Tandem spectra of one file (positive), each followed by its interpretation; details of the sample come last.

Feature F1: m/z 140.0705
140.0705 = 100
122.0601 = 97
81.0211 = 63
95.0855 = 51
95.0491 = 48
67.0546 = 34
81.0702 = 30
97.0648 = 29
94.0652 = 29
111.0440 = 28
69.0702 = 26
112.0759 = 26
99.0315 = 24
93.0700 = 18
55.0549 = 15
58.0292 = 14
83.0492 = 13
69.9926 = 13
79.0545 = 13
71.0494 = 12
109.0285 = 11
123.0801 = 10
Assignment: The ion is C7H10NO2+. RT 0.3 min.

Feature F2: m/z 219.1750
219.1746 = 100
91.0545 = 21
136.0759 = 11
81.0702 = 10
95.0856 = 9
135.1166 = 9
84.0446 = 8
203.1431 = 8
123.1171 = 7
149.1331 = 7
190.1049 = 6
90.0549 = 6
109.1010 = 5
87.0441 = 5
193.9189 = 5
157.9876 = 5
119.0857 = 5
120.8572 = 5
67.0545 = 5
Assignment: Peaks explained: 95.0856 C7H11+, 91.0545 C7H7+, 81.0702 C6H9+. The ion is C15H23O+. RT 0.3 min.
Structure candidates for C15H22O [M+H]+, most likely first: beta-Sinensal, C=CC(=C)CCC=C(C)CCC=C(C)C=O: 0.32 | CC1(C)CCC=C(C2CC=C(C=O)CC2)C1: 0.04 | CC1=CCC(C(C)C)C2C=C(C=O)CCC12: 0.03 | other: 0.61

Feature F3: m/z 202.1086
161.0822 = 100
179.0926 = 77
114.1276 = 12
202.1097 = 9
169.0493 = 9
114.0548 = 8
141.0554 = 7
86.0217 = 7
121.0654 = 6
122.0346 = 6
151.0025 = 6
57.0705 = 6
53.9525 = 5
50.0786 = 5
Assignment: Fragment formulas: 161.0822 C8H9N4+, 57.0705 C4H9+. The ion is C10H12N5+. RT 0.4 min.

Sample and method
Species: Homo sapiens
Instrument: Q Exactive
Method: C18 positive ESI, Q Exactive
Clinical group: healthy
Extract: methanol
Material: urine
Dataset: Amerindians UrbanizationGradient
